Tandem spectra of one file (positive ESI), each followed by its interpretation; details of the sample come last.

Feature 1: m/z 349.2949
83.0857 (rel. int. 14), 85.1013 (rel. int. 157) C6H13+, 87.0440 (rel. int. 12), 89.0597 (rel. int. 999), 97.1012 (rel. int. 23), 99.1169 (rel. int. 23), 107.0701 (rel. int. 64) C4H11O3+, 130.0857 (rel. int. 14), 133.0859 (rel. int. 317), 143.1064 (rel. int. 13), 151.0967 (rel. int. 52) C6H15O4+, 177.1120 (rel. int. 66), 195.1227 (rel. int. 260) C8H19O5+, 243.2315 (rel. int. 11), 349.2954 (rel. int. 55) precursor
Annotation?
Composition C19H41O5+; not identified further. Class: Organooxygen compounds. RT = 6.7 min

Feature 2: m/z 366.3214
83.0857 (rel. int. 15), 85.1012 (rel. int. 189) C6H13+, 87.0441 (rel. int. 29), 89.0597 (rel. int. 999), 97.1012 (rel. int. 26), 99.1168 (rel. int. 23), 103.0752 (rel. int. 24), 107.0702 (rel. int. 73) C4H11O3+, 130.0860 (rel. int. 10), 133.0858 (rel. int. 417), 147.1015 (rel. int. 20), 151.0964 (rel. int. 67) C6H15O4+, 155.1793 (rel. int. 16), 177.1120 (rel. int. 94), 195.1226 (rel. int. 479) C8H19O5+, 243.2318 (rel. int. 28), 349.2949 (rel. int. 319) C19H41O5+ (loss of NH3)
Annotation?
C19H44NO5+; most likely C19H40O5 as [M+NH4]+. No structure assigned. RT = 6.5 min.
Candidates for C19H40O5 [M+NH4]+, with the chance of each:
2-[2-[2-(2-undecoxyethoxy)ethoxy]ethoxy]ethanol, CCCCCCCCCCCOCCOCCOCCOCCO, p=0.49
none of these, p=0.51

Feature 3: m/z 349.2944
83.0857 (rel. int. 17), 85.1012 (rel. int. 172) C6H13+, 89.0597 (rel. int. 999), 97.1011 (rel. int. 27), 99.1170 (rel. int. 17), 107.0702 (rel. int. 54) C4H11O3+, 133.0859 (rel. int. 324), 133.1084 (rel. int. 13), 151.0969 (rel. int. 55) C6H15O4+, 177.1126 (rel. int. 64), 195.1225 (rel. int. 202) C8H19O5+, 308.2924 (rel. int. 42), 349.2948 (rel. int. 32) precursor
Which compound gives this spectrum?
Composition C19H41O5+; not identified further. RT = 6.9 min

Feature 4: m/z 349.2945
83.0857 (rel. int. 17), 85.1012 (rel. int. 177) C6H13+, 87.0440 (rel. int. 23), 89.0597 (rel. int. 999), 97.1012 (rel. int. 24), 99.1170 (rel. int. 22), 107.0703 (rel. int. 64) C4H11O3+, 133.0859 (rel. int. 360), 151.0965 (rel. int. 62) C6H15O4+, 177.1120 (rel. int. 73), 195.1226 (rel. int. 239) C8H19O5+, 243.2323 (rel. int. 13), 349.2950 (rel. int. 49) precursor
Identity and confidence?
Composition C19H41O5+; not identified further. RT = 6.4 min

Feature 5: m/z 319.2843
81.0703 (rel. int. 42), 83.0857 (rel. int. 52), 85.1013 (rel. int. 275) C6H13+, 89.0598 (rel. int. 999), 95.0856 (rel. int. 65), 97.1012 (rel. int. 34) C7H13+, 107.0704 (rel. int. 53) C4H11O3+, 121.1013 (rel. int. 55), 133.0858 (rel. int. 223), 151.0008 (rel. int. 38), 151.0965 (rel. int. 326) C6H15O4+, 220.1442 (rel. int. 40), 221.0746 (rel. int. 35), 273.1499 (rel. int. 41), 282.8369 (rel. int. 37), 292.1558 (rel. int. 42), 315.9001 (rel. int. 37)
Identity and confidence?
Formula C18H38O4, ion [M+H]+. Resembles Triethylene Glycol Monododecyl Ether (CCCCCCCCCCCCOCCOCCOCCO) but not peak for peak; possibly an isomer. Chain isomers are possible. RT = 6.3 min

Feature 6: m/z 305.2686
83.0858 (rel. int. 12), 85.1013 (rel. int. 185) C6H13+, 89.0598 (rel. int. 999), 97.1010 (rel. int. 17), 99.1169 (rel. int. 20), 107.0703 (rel. int. 59) C4H11O3+, 130.0864 (rel. int. 16), 133.0859 (rel. int. 167), 151.0965 (rel. int. 318) C6H15O4+
Best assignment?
Composition C17H37O4+; not identified further. RT = 6.5 min

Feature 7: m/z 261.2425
85.1012 (rel. int. 317) C6H13+, 89.0597 (rel. int. 999), 99.1169 (rel. int. 13), 107.0702 (rel. int. 647) C4H11O3+, 109.1007 (rel. int. 11), 130.0862 (rel. int. 27), 231.0064 (rel. int. 11)
What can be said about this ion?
Composition C15H33O3+; not identified further. Class: Organooxygen compounds. RT = 6.4 min

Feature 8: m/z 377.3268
83.0857 (rel. int. 376) C6H11+, 85.1013 (rel. int. 999) C6H13+, 87.0806 (rel. int. 120) C5H11O+, 89.0599 (rel. int. 367), 95.0857 (rel. int. 82) C7H11+, 97.1015 (rel. int. 65) C7H13+, 103.0757 (rel. int. 282) C5H11O2+, 109.1011 (rel. int. 136) C8H13+, 117.0541 (rel. int. 59) C5H9O3+, 117.0910 (rel. int. 79) C6H13O2+, 119.0854 (rel. int. 63) C9H11+, 133.0862 (rel. int. 127), 137.0961 (rel. int. 71) C9H13O+, 141.1642 (rel. int. 73) C10H21+, 153.0906 (rel. int. 104) C9H13O2+, 195.1228 (rel. int. 108) C8H19O5+, 209.1536 (rel. int. 131), 301.2780 (rel. int. 61)
What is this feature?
C21H45O5+; most likely C21H44O5 as [M+H]+. No structure assigned. RT = 6.3 min

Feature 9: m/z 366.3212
83.0857 (rel. int. 15), 85.1012 (rel. int. 173) C6H13+, 87.0440 (rel. int. 11), 89.0597 (rel. int. 999), 97.1011 (rel. int. 29), 99.1168 (rel. int. 28), 107.0702 (rel. int. 62) C4H11O3+, 133.0858 (rel. int. 453), 151.0965 (rel. int. 69) C6H15O4+, 155.1793 (rel. int. 15), 177.1121 (rel. int. 113), 195.1226 (rel. int. 506) C8H19O5+, 243.2316 (rel. int. 35), 349.2948 (rel. int. 376) C19H41O5+ (loss of NH3)
Which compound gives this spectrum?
C19H44NO5+; most likely C19H40O5 as [M+NH4]+. No structure assigned. RT = 6.3 min.
Candidates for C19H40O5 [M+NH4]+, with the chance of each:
2-[2-[2-(2-undecoxyethoxy)ethoxy]ethoxy]ethanol, CCCCCCCCCCCOCCOCCOCCOCCO, p=0.49
none of these, p=0.51

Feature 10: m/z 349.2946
76.9834 (rel. int. 11), 85.1013 (rel. int. 178) C6H13+, 87.0438 (rel. int. 15), 89.0597 (rel. int. 999), 91.8647 (rel. int. 10), 97.1013 (rel. int. 31), 99.1169 (rel. int. 17), 103.0390 (rel. int. 29), 107.0702 (rel. int. 82) C4H11O3+, 133.0859 (rel. int. 349), 151.0968 (rel. int. 66) C6H15O4+, 177.1124 (rel. int. 58), 195.1228 (rel. int. 256) C8H19O5+, 199.0315 (rel. int. 10), 228.1889 (rel. int. 14), 308.2901 (rel. int. 16), 349.2950 (rel. int. 41) precursor
What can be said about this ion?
Composition C19H41O5+; not identified further. Class: Organooxygen compounds. RT = 6.8 min

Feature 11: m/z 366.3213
83.0858 (rel. int. 17), 85.1012 (rel. int. 187) C6H13+, 87.0439 (rel. int. 12), 89.0597 (rel. int. 999), 91.0541 (rel. int. 24), 97.1011 (rel. int. 19), 99.1168 (rel. int. 22), 107.0702 (rel. int. 83) C4H11O3+, 130.0860 (rel. int. 13), 133.0858 (rel. int. 430), 151.0964 (rel. int. 71) C6H15O4+, 155.1792 (rel. int. 12), 177.1119 (rel. int. 94), 195.1226 (rel. int. 485) C8H19O5+, 243.2323 (rel. int. 31), 349.2948 (rel. int. 309) C19H41O5+ (loss of NH3)
Annotation?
C19H44NO5+; most likely C19H40O5 as [M+NH4]+. No structure assigned. Class: Organooxygen compounds. RT = 6.8 min.
Candidates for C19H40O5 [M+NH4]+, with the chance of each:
2-[2-[2-(2-undecoxyethoxy)ethoxy]ethoxy]ethanol, CCCCCCCCCCCOCCOCCOCCOCCO, p=0.49
none of these, p=0.51

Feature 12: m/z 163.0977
79.0294 (rel. int. 18), 81.0449 (rel. int. 315) C4H5N2+ (loss of C4H6N2), 82.0527 (rel. int. 238), 95.0604 (rel. int. 97) C5H7N2+ (loss of C3H4N2), 97.0761 (rel. int. 117) C5H9N2+ (loss of C3H2N2), 98.0713 (rel. int. 17), 120.0555 (rel. int. 23), 121.0633 (rel. int. 10), 121.0759 (rel. int. 37), 122.0713 (rel. int. 999) C6H8N3+ (loss of C2H3N), 123.0791 (rel. int. 203) C6H9N3+•, 136.0870 (rel. int. 369) C7H10N3+ (loss of HCN), 140.0819 (rel. int. 174), 146.0713 (rel. int. 12), 163.0979 (rel. int. 703) precursor
Annotation?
Composition C8H11N4+; not identified further. RT = 6.5 min

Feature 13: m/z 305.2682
85.1012 (rel. int. 211) C6H13+, 89.0597 (rel. int. 999), 91.0541 (rel. int. 37), 92.0577 (rel. int. 11), 97.1014 (rel. int. 11), 99.1168 (rel. int. 20), 107.0702 (rel. int. 59) C4H11O3+, 130.0863 (rel. int. 17), 133.0858 (rel. int. 196), 151.0964 (rel. int. 319) C6H15O4+, 212.2372 (rel. int. 13), 213.2412 (rel. int. 14)
Identity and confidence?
Composition C17H37O4+; not identified further. RT = 6.8 min

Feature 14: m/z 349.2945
83.0857 (rel. int. 13), 85.1012 (rel. int. 166) C6H13+, 87.0441 (rel. int. 10), 89.0597 (rel. int. 999), 97.1013 (rel. int. 19), 99.1168 (rel. int. 21), 107.0703 (rel. int. 55) C4H11O3+, 133.0859 (rel. int. 323), 151.0965 (rel. int. 46) C6H15O4+, 177.1121 (rel. int. 54), 195.1226 (rel. int. 194) C8H19O5+, 243.2310 (rel. int. 11), 349.2945 (rel. int. 42) precursor
Which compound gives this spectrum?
Composition C19H41O5+; not identified further. RT = 6.3 min

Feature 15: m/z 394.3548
83.0856 (rel. int. 13), 85.1012 (rel. int. 157) C6H13+, 87.0440 (rel. int. 13), 89.0597 (rel. int. 999), 97.1011 (rel. int. 27), 99.1168 (rel. int. 17), 107.0702 (rel. int. 80) C4H11O3+, 111.1170 (rel. int. 15), 113.1325 (rel. int. 12), 117.0909 (rel. int. 10), 133.0858 (rel. int. 467), 151.0966 (rel. int. 85) C6H15O4+, 177.1119 (rel. int. 80), 195.1226 (rel. int. 517) C8H19O5+, 271.2629 (rel. int. 15), 349.2959 (rel. int. 13), 377.3263 (rel. int. 223) C21H45O5+ (loss of NH3)
What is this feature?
C21H48NO5+; most likely C21H44O5 as [M+NH4]+. No structure assigned. RT = 6.5 min.
Candidates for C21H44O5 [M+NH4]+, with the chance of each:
2-[2-[2-(2-tridecoxyethoxy)ethoxy]ethoxy]ethanol, CCCCCCCCCCCCCOCCOCCOCCOCCO, p=0.39
2-[2-[2-[2-(11-methyldodecoxy)ethoxy]ethoxy]ethoxy]ethanol, CC(C)CCCCCCCCCCOCCOCCOCCOCCO, p=0.11
CCCCCCCCCC(C)CCOCCOCCOCCOCCO (in silico), p=0.03
none of these, p=0.47

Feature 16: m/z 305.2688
85.1013 (rel. int. 192) C6H13+, 89.0597 (rel. int. 999), 99.1170 (rel. int. 21), 107.0702 (rel. int. 61) C4H11O3+, 130.0861 (rel. int. 16), 133.0859 (rel. int. 158), 151.0965 (rel. int. 313) C6H15O4+, 165.0483 (rel. int. 12), 213.2402 (rel. int. 11), 305.2688 (rel. int. 12) precursor
Which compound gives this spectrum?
Composition C17H37O4+; not identified further. RT = 6.6 min

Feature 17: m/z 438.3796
83.0856 (rel. int. 25), 85.1012 (rel. int. 180) C6H13+, 87.0440 (rel. int. 26), 89.0597 (rel. int. 999), 97.1011 (rel. int. 27), 99.1170 (rel. int. 28), 107.0702 (rel. int. 24), 133.0859 (rel. int. 538), 151.0964 (rel. int. 43) C6H15O4+, 161.0369 (rel. int. 23), 177.1125 (rel. int. 103), 195.1228 (rel. int. 45) C8H19O5+, 196.1692 (rel. int. 39), 210.1852 (rel. int. 23), 228.1960 (rel. int. 70) C13H26NO2+, 239.1490 (rel. int. 226) C10H23O6+, 271.2616 (rel. int. 34), 421.3523 (rel. int. 178) C23H49O6+ (loss of NH3)
Identity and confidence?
C23H52NO6+; most likely C23H48O6 as [M+NH4]+. No structure assigned. Class: Organooxygen compounds. RT = 6.5 min.
Candidates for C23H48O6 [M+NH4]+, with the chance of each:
2-[2-[2-[2-(2-tridecoxyethoxy)ethoxy]ethoxy]ethoxy]ethanol, CCCCCCCCCCCCCOCCOCCOCCOCCOCCO, p=0.30
none of these, p=0.70

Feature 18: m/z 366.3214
85.1012 (rel. int. 191) C6H13+, 87.0441 (rel. int. 13), 89.0597 (rel. int. 999), 91.0542 (rel. int. 16), 97.1010 (rel. int. 25), 99.1168 (rel. int. 26), 107.0703 (rel. int. 74) C4H11O3+, 130.0863 (rel. int. 13), 133.0858 (rel. int. 478), 151.0965 (rel. int. 75) C6H15O4+, 155.1794 (rel. int. 18), 177.1121 (rel. int. 112), 195.1226 (rel. int. 517) C8H19O5+, 197.0201 (rel. int. 22), 198.0237 (rel. int. 24), 243.2319 (rel. int. 28), 334.3104 (rel. int. 12), 349.2948 (rel. int. 340) C19H41O5+ (loss of NH3)
Identity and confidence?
C19H44NO5+; most likely C19H40O5 as [M+NH4]+. No structure assigned. RT = 6.7 min.
Candidates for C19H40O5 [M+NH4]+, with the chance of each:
2-[2-[2-(2-undecoxyethoxy)ethoxy]ethoxy]ethanol, CCCCCCCCCCCOCCOCCOCCOCCO, p=0.49
none of these, p=0.51

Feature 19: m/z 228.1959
81.0700 (rel. int. 392) C6H9+, 83.0856 (rel. int. 375) C6H11+, 93.0698 (rel. int. 145) C7H9+, 95.0855 (rel. int. 999) C7H11+, 97.1011 (rel. int. 266) C7H13+, 107.0854 (rel. int. 76) C8H11+, 109.1012 (rel. int. 671) C8H13+, 111.0803 (rel. int. 117) C7H11O+, 119.0855 (rel. int. 188) C9H11+, 123.1168 (rel. int. 81) C9H15+, 133.1010 (rel. int. 210) C10H13+ (loss of C3H13NO2), 137.0960 (rel. int. 79), 147.1168 (rel. int. 142) C11H15+ (loss of C2H11NO2), 151.1481 (rel. int. 99) C11H19+ (loss of C2H7NO2), 175.1480 (rel. int. 703) C13H19+ (loss of 2 H2O + NH3), 193.1587 (rel. int. 313) C13H21O+ (loss of H2O + NH3), 211.1692 (rel. int. 89) C13H23O2+ (loss of NH3), 228.1963 (rel. int. 116) precursor
What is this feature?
Composition C13H26NO2+; not identified further. Class: Fatty Acyls. RT = 6.8 min

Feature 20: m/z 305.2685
85.1012 (rel. int. 196) C6H13+, 89.0597 (rel. int. 999), 97.1010 (rel. int. 15), 99.1168 (rel. int. 21), 107.0703 (rel. int. 53) C4H11O3+, 133.0858 (rel. int. 174), 151.0965 (rel. int. 306) C6H15O4+, 305.2693 (rel. int. 10) precursor
Annotation?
Composition C17H37O4+; not identified further. RT = 6.3 min

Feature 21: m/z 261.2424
85.1013 (rel. int. 387) C6H13+, 89.0597 (rel. int. 999), 99.1171 (rel. int. 26), 107.0702 (rel. int. 660) C4H11O3+, 151.8696 (rel. int. 18), 234.8024 (rel. int. 16)
Annotation?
Composition C15H33O3+; not identified further. RT = 6.5 min

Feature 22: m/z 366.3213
83.0856 (rel. int. 14), 85.1013 (rel. int. 177) C6H13+, 89.0597 (rel. int. 999), 91.0543 (rel. int. 20), 97.1011 (rel. int. 26), 99.1167 (rel. int. 20), 107.0702 (rel. int. 73) C4H11O3+, 117.0908 (rel. int. 12), 130.0861 (rel. int. 15), 133.0858 (rel. int. 405), 142.9387 (rel. int. 17), 151.0964 (rel. int. 69) C6H15O4+, 155.1792 (rel. int. 14), 177.1120 (rel. int. 102), 195.1226 (rel. int. 464) C8H19O5+, 243.2315 (rel. int. 23), 325.1429 (rel. int. 18), 349.2949 (rel. int. 315) C19H41O5+ (loss of NH3)
What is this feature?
C19H44NO5+; most likely C19H40O5 as [M+NH4]+. No structure assigned. RT = 6.9 min.
Candidates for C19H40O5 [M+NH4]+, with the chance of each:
2-[2-[2-(2-undecoxyethoxy)ethoxy]ethoxy]ethanol, CCCCCCCCCCCOCCOCCOCCOCCO, p=0.49
none of these, p=0.51

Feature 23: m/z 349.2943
83.0857 (rel. int. 15), 85.1012 (rel. int. 183) C6H13+, 87.0442 (rel. int. 18), 89.0597 (rel. int. 999), 97.1013 (rel. int. 24), 99.1166 (rel. int. 22), 107.0702 (rel. int. 72) C4H11O3+, 115.0752 (rel. int. 12), 130.0861 (rel. int. 15), 133.0858 (rel. int. 364), 151.0964 (rel. int. 67) C6H15O4+, 177.1121 (rel. int. 57), 195.1226 (rel. int. 235) C8H19O5+, 243.2314 (rel. int. 11), 349.2953 (rel. int. 48) precursor
Which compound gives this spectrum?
Composition C19H41O5+; not identified further. RT = 6.5 min

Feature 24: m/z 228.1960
81.0700 (rel. int. 395) C6H9+, 83.0856 (rel. int. 349) C6H11+, 93.0698 (rel. int. 120) C7H9+, 95.0855 (rel. int. 999) C7H11+, 97.1011 (rel. int. 273) C7H13+, 107.0855 (rel. int. 83) C8H11+, 109.1012 (rel. int. 692) C8H13+, 111.0804 (rel. int. 92) C7H11O+, 119.0854 (rel. int. 179) C9H11+, 133.1011 (rel. int. 223) C10H13+ (loss of C3H13NO2), 137.0958 (rel. int. 77), 147.1167 (rel. int. 121) C11H15+ (loss of C2H11NO2), 149.1325 (rel. int. 75) C11H17+ (loss of C2H9NO2), 151.1479 (rel. int. 104) C11H19+ (loss of C2H7NO2), 175.1481 (rel. int. 680) C13H19+ (loss of 2 H2O + NH3), 193.1587 (rel. int. 298) C13H21O+ (loss of H2O + NH3), 211.1688 (rel. int. 88) C13H23O2+ (loss of NH3), 228.1961 (rel. int. 137) precursor
Annotation?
Composition C13H26NO2+; not identified further. RT = 6.5 min

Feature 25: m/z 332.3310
91.0542 (rel. int. 450) C7H7+, 119.0857 (rel. int. 26) C9H11+, 240.2687 (rel. int. 265) C16H34N+ (loss of C7H8), 332.3314 (rel. int. 999) precursor
Identity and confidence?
Benzyl-dimethyl-tetradecylammonium, CCCCCCCCCCCCCC[N+](C)(C)Cc1ccccc1 or a close isomer (C23H42N, [M]+). RT = 6.9 min.
Candidates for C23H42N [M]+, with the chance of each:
Benzyl-dimethyl-tetradecylammonium, CCCCCCCCCCCCCC[N+](C)(C)Cc1ccccc1, p=0.99
none of these, p=0.01

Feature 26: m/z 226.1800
79.0544 (rel. int. 247) C6H7+, 81.0700 (rel. int. 928) C6H9+, 83.0856 (rel. int. 180) C6H11+, 91.0542 (rel. int. 147) C7H7+, 93.0699 (rel. int. 393) C7H9+, 95.0855 (rel. int. 832) C7H11+, 97.0648 (rel. int. 134) C6H9O+, 107.0855 (rel. int. 636) C8H11+, 109.1012 (rel. int. 136) C8H13+, 121.1011 (rel. int. 271) C9H13+, 131.0855 (rel. int. 490) C10H11+ (loss of C3H13NO2), 147.1167 (rel. int. 188) C11H15+ (loss of C2H9NO2), 149.1324 (rel. int. 238) C11H17+ (loss of C2H7NO2), 163.1481 (rel. int. 364) C12H19+ (loss of CH5NO2), 173.1324 (rel. int. 999) C13H17+ (loss of 2 H2O + NH3), 191.1429 (rel. int. 252) C13H19O+ (loss of H2O + NH3), 209.1535 (rel. int. 261) C13H21O2+ (loss of NH3), 226.1799 (rel. int. 328) precursor
Annotation?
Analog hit: Brassylic acid | O=C(O)CCCCCCCCCCCC(=O)O | [M+H-H2O]+ | delta -0.9840 | +HN -O. (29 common, 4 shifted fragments) Ion formula C13H24NO2+. Probably O replaced by NH (such as acid to amide); the site is not known. The formula is firmer than the structure. RT = 6.7 min

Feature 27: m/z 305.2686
85.1012 (rel. int. 225) C6H13+, 89.0597 (rel. int. 999), 91.0540 (rel. int. 29), 92.0576 (rel. int. 16), 97.1013 (rel. int. 11), 99.1167 (rel. int. 17), 107.0702 (rel. int. 65) C4H11O3+, 130.0863 (rel. int. 16), 133.0859 (rel. int. 178), 151.0964 (rel. int. 368) C6H15O4+, 164.0403 (rel. int. 10), 165.0486 (rel. int. 12), 213.2395 (rel. int. 12), 305.2718 (rel. int. 11) precursor
What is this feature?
Composition C17H37O4+; not identified further. RT = 6.7 min

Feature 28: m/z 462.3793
81.0700 (rel. int. 24), 85.1012 (rel. int. 83) C6H13+, 89.0597 (rel. int. 117), 95.0855 (rel. int. 239) C7H11+, 97.0647 (rel. int. 53) C6H9O+, 99.0441 (rel. int. 28), 113.0962 (rel. int. 22), 123.0803 (rel. int. 204) C8H11O+, 129.0547 (rel. int. 38), 133.0859 (rel. int. 53), 141.0909 (rel. int. 602) C8H13O2+, 151.0966 (rel. int. 100) C6H15O4+, 153.0912 (rel. int. 30), 167.1066 (rel. int. 999) C10H15O2+, 185.1171 (rel. int. 238) C10H17O3+, 250.1768 (rel. int. 22), 273.1698 (rel. int. 35), 305.2679 (rel. int. 110) C17H37O4+
Which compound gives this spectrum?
C25H52NO6+; most likely C25H48O6 as [M+NH4]+. No structure assigned. RT = 6.7 min

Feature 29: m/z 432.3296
85.1013 (rel. int. 386) C6H13+, 89.0597 (rel. int. 999), 93.0699 (rel. int. 167) C7H9+, 95.0855 (rel. int. 84) C7H11+, 97.1012 (rel. int. 74) C7H13+, 107.0701 (rel. int. 352) C4H11O3+, 107.0856 (rel. int. 88) C8H11+, 109.1013 (rel. int. 77) C8H13+, 111.0439 (rel. int. 149) C6H7O2+, 119.0852 (rel. int. 95) C9H11+, 133.1013 (rel. int. 129) C10H13+, 151.0962 (rel. int. 134) C6H15O4+, 151.1120 (rel. int. 88) C10H15O+, 154.9663 (rel. int. 92), 155.0703 (rel. int. 183) C8H11O3+, 199.0963 (rel. int. 177), 243.2314 (rel. int. 165) C15H31O2+, 261.2427 (rel. int. 84) C15H33O3+
Identity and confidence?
Composition C21H47NNaO6+; not identified further. Another ion of the same compound would help confirm this. RT = 6.5 min

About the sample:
Source given for the study: environmental samples
MS platform: Q Exactive
Study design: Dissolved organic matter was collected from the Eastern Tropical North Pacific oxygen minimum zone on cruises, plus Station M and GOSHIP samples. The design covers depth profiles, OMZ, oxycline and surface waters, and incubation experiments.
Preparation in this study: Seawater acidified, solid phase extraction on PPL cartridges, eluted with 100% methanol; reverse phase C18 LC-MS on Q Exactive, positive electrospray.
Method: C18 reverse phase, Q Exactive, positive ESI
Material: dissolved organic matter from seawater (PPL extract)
Extract: solid phase extraction (PPL), methanol
Title: Lab ETNP 2017 and 2018
MassIVE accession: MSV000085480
